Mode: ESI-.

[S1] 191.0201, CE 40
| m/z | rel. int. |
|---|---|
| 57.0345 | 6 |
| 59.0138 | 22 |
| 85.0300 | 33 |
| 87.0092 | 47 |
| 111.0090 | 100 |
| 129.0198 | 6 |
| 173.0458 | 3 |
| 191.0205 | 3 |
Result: [M-H]- of Citric acid (C6H8O7); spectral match. O=C(O)CC(O)(CC(=O)O)C(=O)O. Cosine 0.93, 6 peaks. Eluted at 17.4 min.
Peak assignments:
  57.0345: C3H5O-
  59.0138: C2H3O2- acetate or sugar cross-ring ion
  85.0300: C4H5O2-
  87.0092: C3H3O3-
  111.0090: C5H3O3- (CH4O4 lost)
  129.0198: C5H5O4- (CH2O3 lost)
  191.0205: C6H7O7- precursor

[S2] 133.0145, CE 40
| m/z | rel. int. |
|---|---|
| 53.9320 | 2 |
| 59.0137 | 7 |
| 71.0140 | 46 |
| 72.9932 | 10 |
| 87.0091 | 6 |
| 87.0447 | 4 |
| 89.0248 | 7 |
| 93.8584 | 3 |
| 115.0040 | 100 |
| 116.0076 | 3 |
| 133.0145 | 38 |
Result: [M-H]- of Malic acid (C4H6O5); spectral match. O=C(O)CC(O)C(=O)O. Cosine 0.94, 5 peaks. Eluted at 17.0 min.
Peak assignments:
  71.0140: C3H3O2- (CH2O3 lost)
  72.9932: C2HO3- (C2H4O2 lost)
  87.0091: C3H3O3- (CH2O2 lost)
  89.0248: C3H5O3- (CO2 lost)
  115.0040: C4H3O4- (H2O lost)
  133.0145: C4H5O5- precursor

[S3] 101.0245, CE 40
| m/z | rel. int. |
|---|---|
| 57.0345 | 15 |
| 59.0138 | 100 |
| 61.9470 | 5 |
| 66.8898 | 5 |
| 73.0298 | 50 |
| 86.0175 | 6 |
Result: The ion is C4H5O3-. Eluted at 16.9 min.
Peak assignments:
  57.0345: C3H5O- (CO2 lost)
  59.0138: C2H3O2- (C2H2O lost)
  73.0298: C3H5O2- (CO lost)

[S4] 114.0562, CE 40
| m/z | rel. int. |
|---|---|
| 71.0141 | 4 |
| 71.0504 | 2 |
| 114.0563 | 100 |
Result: Likely formula C5H9NO2 ([M-H]-, ion C5H8NO2-). Eluted at 16.9 min.
Peak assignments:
  71.0141: C3H3O2- (C2H5N lost)
  71.0504: C4H7O- (HNCO lost)
  114.0563: C5H8NO2- precursor

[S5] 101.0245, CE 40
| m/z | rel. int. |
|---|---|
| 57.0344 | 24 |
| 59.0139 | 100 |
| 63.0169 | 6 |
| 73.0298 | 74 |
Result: The ion is C4H5O3-. Eluted at 17.5 min.
Peak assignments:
  57.0344: C3H5O- (CO2 lost)
  59.0139: C2H3O2- (C2H2O lost)
  73.0298: C3H5O2- (CO lost)

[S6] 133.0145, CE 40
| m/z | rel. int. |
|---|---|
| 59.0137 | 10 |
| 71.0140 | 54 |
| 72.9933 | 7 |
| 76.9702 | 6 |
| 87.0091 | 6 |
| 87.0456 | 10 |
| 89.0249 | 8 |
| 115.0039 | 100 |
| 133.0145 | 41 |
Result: C4H6O5, seen as [M-H]-. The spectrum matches Malic acid, O=C(O)CC(O)C(=O)O (MSI level 2). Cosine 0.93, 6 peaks. Eluted at 17.4 min.
Peak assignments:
  59.0137: C2H3O2- acetate or sugar cross-ring ion
  71.0140: C3H3O2- (CH2O3 lost)
  72.9933: C2HO3- (C2H4O2 lost)
  87.0091: C3H3O3- (CH2O2 lost)
  89.0249: C3H5O3- (CO2 lost)
  115.0039: C4H3O4- (H2O lost)
  133.0145: C4H5O5- precursor

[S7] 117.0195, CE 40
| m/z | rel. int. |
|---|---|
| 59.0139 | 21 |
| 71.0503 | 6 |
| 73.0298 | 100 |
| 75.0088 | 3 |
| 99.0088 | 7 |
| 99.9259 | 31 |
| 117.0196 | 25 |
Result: The ion is C4H5O4-. Eluted at 17.2 min.
Peak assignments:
  59.0139: C2H3O2- (C2H2O2 lost)
  73.0298: C3H5O2- (CO2 lost)
  99.0088: C4H3O3- (H2O lost)
  117.0196: C4H5O4- precursor

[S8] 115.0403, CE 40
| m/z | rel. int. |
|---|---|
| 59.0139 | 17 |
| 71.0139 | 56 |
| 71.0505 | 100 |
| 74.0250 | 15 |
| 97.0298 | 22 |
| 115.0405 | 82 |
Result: Likely formula C5H8O3 ([M-H]-, ion C5H7O3-). Eluted at 17.5 min.
Ranked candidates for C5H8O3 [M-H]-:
  5-oxopentanoate, O=CCCCC(=O)O, p=0.28
  not listed, p=0.72
Peak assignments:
  59.0139: C2H3O2- (C3H4O lost)
  71.0139: C3H3O2- (C2H4O lost)
  71.0505: C4H7O- (CO2 lost)
  97.0298: C5H5O2- (H2O lost)
  115.0405: C5H7O3- precursor

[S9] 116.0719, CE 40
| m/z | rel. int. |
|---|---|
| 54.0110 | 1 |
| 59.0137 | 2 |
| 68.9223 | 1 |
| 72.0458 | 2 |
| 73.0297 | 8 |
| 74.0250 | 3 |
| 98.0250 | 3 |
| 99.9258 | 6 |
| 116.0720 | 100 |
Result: The ion is C5H10NO2-. Eluted at 17.2 min.
Peak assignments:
  59.0137: C2H3O2- (C3H7N lost)
  72.0458: C3H6NO- (C2H4O lost)
  73.0297: C3H5O2- (C2H5N lost)
  74.0250: C2H4NO2- (C3H6 lost)
  116.0720: C5H10NO2- precursor

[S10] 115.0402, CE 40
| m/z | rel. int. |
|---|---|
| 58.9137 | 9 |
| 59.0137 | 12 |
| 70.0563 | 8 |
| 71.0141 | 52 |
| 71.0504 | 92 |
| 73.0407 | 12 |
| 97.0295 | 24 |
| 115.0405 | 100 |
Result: Likely formula C5H8O3 ([M-H]-, ion C5H7O3-). Eluted at 17.3 min.
Ranked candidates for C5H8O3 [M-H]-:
  5-oxopentanoate, O=CCCCC(=O)O, p=0.12
  4-hydroxypent-3-enoic acid, CC(O)=CCC(=O)O, p=0.05
  not listed, p=0.83
Peak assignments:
  59.0137: C2H3O2- (C3H4O lost)
  71.0141: C3H3O2- (C2H4O lost)
  71.0504: C4H7O- (CO2 lost)
  97.0295: C5H5O2- (H2O lost)
  115.0405: C5H7O3- precursor

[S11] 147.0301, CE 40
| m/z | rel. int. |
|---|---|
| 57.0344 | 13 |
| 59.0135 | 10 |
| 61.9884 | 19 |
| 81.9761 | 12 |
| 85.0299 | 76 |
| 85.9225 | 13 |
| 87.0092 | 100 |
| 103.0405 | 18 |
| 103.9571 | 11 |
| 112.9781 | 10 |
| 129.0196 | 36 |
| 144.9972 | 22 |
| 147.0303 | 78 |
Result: The ion is C5H7O5-. Eluted at 17.1 min.
Peak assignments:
  57.0344: C3H5O- (C2H2O4 lost)
  59.0135: C2H3O2- (C3H4O3 lost)
  85.0299: C4H5O2- (CH2O3 lost)
  87.0092: C3H3O3- (C2H4O2 lost)
  103.0405: C4H7O3- (CO2 lost)
  129.0196: C5H5O4- (H2O lost)
  147.0303: C5H7O5- precursor

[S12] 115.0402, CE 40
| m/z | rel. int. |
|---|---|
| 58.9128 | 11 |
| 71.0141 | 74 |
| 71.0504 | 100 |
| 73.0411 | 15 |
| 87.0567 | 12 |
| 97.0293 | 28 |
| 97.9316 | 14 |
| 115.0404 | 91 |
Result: Likely formula C5H8O3 ([M-H]-, ion C5H7O3-). Eluted at 17.7 min.
Ranked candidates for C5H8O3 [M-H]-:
  3-hydroxycyclobutane-1-carboxylic acid, O=C(O)C1CC(O)C1, p=0.18
  4-hydroxypent-2-enoic acid, CC(O)C=CC(=O)O, p=0.15
  2-hydroxycyclobutane-1-carboxylic acid, O=C(O)C1CCC1O, p=0.06
  5-oxopentanoate, O=CCCCC(=O)O, p=0.04
  4-methyloxetane-2-carboxylic acid, CC1CC(C(=O)O)O1, p=0.03
  not listed, p=0.54
Peak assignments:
  71.0141: C3H3O2- (C2H4O lost)
  71.0504: C4H7O- (CO2 lost)
  97.0293: C5H5O2- (H2O lost)
  115.0404: C5H7O3- precursor

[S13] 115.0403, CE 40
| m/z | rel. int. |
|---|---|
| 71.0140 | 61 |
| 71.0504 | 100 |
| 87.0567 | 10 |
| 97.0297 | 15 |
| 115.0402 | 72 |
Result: Likely formula C5H8O3 ([M-H]-, ion C5H7O3-). Eluted at 17.1 min.
Ranked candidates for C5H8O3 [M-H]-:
  Levulinic acid, CC(=O)CCC(=O)O, p=0.17
  5-oxopentanoate, O=CCCCC(=O)O, p=0.15
  not listed, p=0.68
Peak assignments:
  71.0140: C3H3O2- (C2H4O lost)
  71.0504: C4H7O- (CO2 lost)
  97.0297: C5H5O2- (H2O lost)
  115.0402: C5H7O3- precursor

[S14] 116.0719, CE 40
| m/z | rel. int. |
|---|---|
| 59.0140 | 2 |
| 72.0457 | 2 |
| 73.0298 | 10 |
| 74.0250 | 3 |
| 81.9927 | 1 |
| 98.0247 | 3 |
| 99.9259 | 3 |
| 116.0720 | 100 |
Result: The ion is C5H10NO2-. Eluted at 17.4 min.
Peak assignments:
  59.0140: C2H3O2- (C3H7N lost)
  72.0457: C3H6NO- (C2H4O lost)
  73.0298: C3H5O2- (C2H5N lost)
  74.0250: C2H4NO2- (C3H6 lost)
  116.0720: C5H10NO2- precursor

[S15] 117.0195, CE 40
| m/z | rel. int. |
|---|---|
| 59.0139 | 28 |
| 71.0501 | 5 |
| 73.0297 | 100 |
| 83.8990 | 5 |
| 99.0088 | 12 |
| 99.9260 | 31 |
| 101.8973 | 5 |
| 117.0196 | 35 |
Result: The ion is C4H5O4-. Eluted at 16.8 min.
Peak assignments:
  59.0139: C2H3O2- (C2H2O2 lost)
  73.0297: C3H5O2- (CO2 lost)
  99.0088: C4H3O3- (H2O lost)
  117.0196: C4H5O4- precursor

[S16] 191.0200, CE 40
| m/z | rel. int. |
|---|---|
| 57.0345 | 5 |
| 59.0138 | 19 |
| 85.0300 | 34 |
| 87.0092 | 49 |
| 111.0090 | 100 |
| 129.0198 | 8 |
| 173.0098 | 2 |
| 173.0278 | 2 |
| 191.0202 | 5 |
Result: [M-H]- of Citric acid (C6H8O7); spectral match. O=C(O)CC(O)(CC(=O)O)C(=O)O. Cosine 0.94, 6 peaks. Eluted at 17.6 min.
Peak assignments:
  57.0345: C3H5O-
  59.0138: C2H3O2- acetate or sugar cross-ring ion
  85.0300: C4H5O2-
  87.0092: C3H3O3-
  111.0090: C5H3O3- (CH4O4 lost)
  129.0198: C5H5O4- (CH2O3 lost)
  191.0202: C6H7O7- precursor

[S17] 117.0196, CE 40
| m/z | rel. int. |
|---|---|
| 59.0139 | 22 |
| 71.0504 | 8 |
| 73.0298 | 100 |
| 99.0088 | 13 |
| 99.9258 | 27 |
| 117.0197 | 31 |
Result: The ion is C4H5O4-. Eluted at 17.4 min.
Peak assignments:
  59.0139: C2H3O2- (C2H2O2 lost)
  73.0298: C3H5O2- (CO2 lost)
  99.0088: C4H3O3- (H2O lost)
  117.0197: C4H5O4- precursor

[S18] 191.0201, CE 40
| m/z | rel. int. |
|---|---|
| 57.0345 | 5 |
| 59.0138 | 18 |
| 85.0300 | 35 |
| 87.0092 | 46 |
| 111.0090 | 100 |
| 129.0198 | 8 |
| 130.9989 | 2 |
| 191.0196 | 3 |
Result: Level 2: Citric acid | C6H8O7 | [M-H]- | O=C(O)CC(O)(CC(=O)O)C(=O)O. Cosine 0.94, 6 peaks. Eluted at 17.0 min.
Peak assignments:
  57.0345: C3H5O-
  59.0138: C2H3O2- acetate or sugar cross-ring ion
  85.0300: C4H5O2-
  87.0092: C3H3O3-
  111.0090: C5H3O3- (CH4O4 lost)
  129.0198: C5H5O4- (CH2O3 lost)
  191.0196: C6H7O7- precursor

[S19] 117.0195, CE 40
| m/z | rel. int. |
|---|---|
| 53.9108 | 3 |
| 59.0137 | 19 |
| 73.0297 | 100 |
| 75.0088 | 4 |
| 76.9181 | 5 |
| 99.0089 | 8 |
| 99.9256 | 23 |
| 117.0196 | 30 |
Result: The ion is C4H5O4-. Eluted at 17.0 min.
Peak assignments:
  59.0137: C2H3O2- (C2H2O2 lost)
  73.0297: C3H5O2- (CO2 lost)
  75.0088: C2H3O3- (C2H2O lost)
  99.0089: C4H3O3- (H2O lost)
  117.0196: C4H5O4- precursor

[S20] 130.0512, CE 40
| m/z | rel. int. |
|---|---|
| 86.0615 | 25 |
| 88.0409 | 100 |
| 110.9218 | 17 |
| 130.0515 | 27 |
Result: The ion is C5H8NO3-. Eluted at 16.9 min.
Peak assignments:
  86.0615: C4H8NO- (CO2 lost)
  88.0409: C3H6NO2- (C2H2O lost)
  130.0515: C5H8NO3- precursor

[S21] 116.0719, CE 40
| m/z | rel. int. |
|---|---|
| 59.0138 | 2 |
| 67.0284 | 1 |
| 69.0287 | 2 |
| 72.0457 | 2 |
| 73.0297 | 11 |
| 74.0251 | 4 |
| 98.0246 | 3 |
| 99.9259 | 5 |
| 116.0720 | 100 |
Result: The ion is C5H10NO2-. Eluted at 17.6 min.
Peak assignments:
  59.0138: C2H3O2- (C3H7N lost)
  72.0457: C3H6NO- (C2H4O lost)
  73.0297: C3H5O2- (C2H5N lost)
  74.0251: C2H4NO2- (C3H6 lost)
  116.0720: C5H10NO2- precursor

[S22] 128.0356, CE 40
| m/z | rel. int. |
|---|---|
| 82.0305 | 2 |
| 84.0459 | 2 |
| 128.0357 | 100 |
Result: The ion is C5H6NO3-. Eluted at 17.5 min.
Peak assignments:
  82.0305: C4H4NO- (CH2O2 lost)
  84.0459: C4H6NO- (CO2 lost)
  128.0357: C5H6NO3- precursor

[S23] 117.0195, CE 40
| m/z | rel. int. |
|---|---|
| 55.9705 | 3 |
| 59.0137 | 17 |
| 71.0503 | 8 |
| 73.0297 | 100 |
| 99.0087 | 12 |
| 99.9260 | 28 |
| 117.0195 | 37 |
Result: The ion is C4H5O4-. Eluted at 17.6 min.
Peak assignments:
  59.0137: C2H3O2- (C2H2O2 lost)
  73.0297: C3H5O2- (CO2 lost)
  99.0087: C4H3O3- (H2O lost)
  117.0195: C4H5O4- precursor

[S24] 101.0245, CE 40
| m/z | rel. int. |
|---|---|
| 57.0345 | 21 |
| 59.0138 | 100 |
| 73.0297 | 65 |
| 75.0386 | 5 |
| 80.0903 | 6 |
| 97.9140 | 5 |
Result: The ion is C4H5O3-. Eluted at 17.7 min.
Peak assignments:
  57.0345: C3H5O- (CO2 lost)
  59.0138: C2H3O2- (C2H2O lost)
  73.0297: C3H5O2- (CO lost)

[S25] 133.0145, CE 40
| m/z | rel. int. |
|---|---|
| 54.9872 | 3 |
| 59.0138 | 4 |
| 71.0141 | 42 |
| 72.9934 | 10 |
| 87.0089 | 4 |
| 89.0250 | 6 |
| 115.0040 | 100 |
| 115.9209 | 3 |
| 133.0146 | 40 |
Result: Putatively Malic acid (C4H6O5, [M-H]-): O=C(O)CC(O)C(=O)O. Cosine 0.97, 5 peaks. Eluted at 17.2 min.
Peak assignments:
  71.0141: C3H3O2- (CH2O3 lost)
  72.9934: C2HO3- (C2H4O2 lost)
  87.0089: C3H3O3- (CH2O2 lost)
  89.0250: C3H5O3- (CO2 lost)
  115.0040: C4H3O4- (H2O lost)
  133.0146: C4H5O5- precursor

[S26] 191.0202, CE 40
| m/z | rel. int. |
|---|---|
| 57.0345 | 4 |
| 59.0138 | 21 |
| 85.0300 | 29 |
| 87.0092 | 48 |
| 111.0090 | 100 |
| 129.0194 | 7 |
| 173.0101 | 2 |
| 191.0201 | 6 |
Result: C6H8O7, seen as [M-H]-. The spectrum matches Citric acid, OC(=O)CC(O)(CC(=O)O)C(=O)O (MSI level 2). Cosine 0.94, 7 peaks. Eluted at 17.2 min.
Peak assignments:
  57.0345: C3H5O-
  59.0138: C2H3O2- acetate or sugar cross-ring ion
  85.0300: C4H5O2-
  87.0092: C3H3O3-
  111.0090: C5H3O3- (CH4O4 lost)
  129.0194: C5H5O4- (CH2O3 lost)
  191.0201: C6H7O7- precursor

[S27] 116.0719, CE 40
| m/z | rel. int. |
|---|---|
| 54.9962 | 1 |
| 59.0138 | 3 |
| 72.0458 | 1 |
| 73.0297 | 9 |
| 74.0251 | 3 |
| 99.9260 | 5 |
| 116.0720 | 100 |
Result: The ion is C5H10NO2-. Eluted at 17.0 min.
Peak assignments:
  59.0138: C2H3O2- (C3H7N lost)
  72.0458: C3H6NO- (C2H4O lost)
  73.0297: C3H5O2- (C2H5N lost)
  74.0251: C2H4NO2- (C3H6 lost)
  116.0720: C5H10NO2- precursor

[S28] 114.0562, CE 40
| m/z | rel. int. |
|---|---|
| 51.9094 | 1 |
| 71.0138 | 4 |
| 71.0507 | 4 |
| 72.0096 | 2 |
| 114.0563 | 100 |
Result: Likely formula C5H9NO2 ([M-H]-, ion C5H8NO2-). Eluted at 17.7 min.
Ranked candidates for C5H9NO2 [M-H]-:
  4-methylazetidine-2-carboxylic acid, CC1CC(C(=O)O)N1, p=0.05
  Allylglycine, C=CCC(N)C(=O)O, p=0.05
  3-aminocyclobutane-1-carboxylic acid, NC1CC(C(=O)O)C1, p=0.03
  not listed, p=0.87
Peak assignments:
  71.0138: C3H3O2- (C2H5N lost)
  71.0507: C4H7O- (HNCO lost)
  72.0096: C2H2NO2- (C3H6 lost)
  114.0563: C5H8NO2- precursor

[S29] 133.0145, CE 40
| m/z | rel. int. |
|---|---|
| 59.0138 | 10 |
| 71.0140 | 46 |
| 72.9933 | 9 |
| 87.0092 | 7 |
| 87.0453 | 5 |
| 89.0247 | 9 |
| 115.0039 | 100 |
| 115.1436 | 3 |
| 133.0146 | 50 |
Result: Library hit: Malic acid; C4H6O5; [M-H]-; O=C(O)CC(O)C(=O)O. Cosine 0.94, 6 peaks. Eluted at 17.6 min.
Peak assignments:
  59.0138: C2H3O2- acetate or sugar cross-ring ion
  71.0140: C3H3O2- (CH2O3 lost)
  72.9933: C2HO3- (C2H4O2 lost)
  87.0092: C3H3O3- (CH2O2 lost)
  89.0247: C3H5O3- (CO2 lost)
  115.0039: C4H3O4- (H2O lost)
  133.0146: C4H5O5- precursor

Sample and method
Organism or sample type: Mus musculus
MS platform: Thermo Q Exactive Plus Orbitrap
Genotype: wild type
Material: bone marrow-derived macrophages
Treatment: untreated
Sample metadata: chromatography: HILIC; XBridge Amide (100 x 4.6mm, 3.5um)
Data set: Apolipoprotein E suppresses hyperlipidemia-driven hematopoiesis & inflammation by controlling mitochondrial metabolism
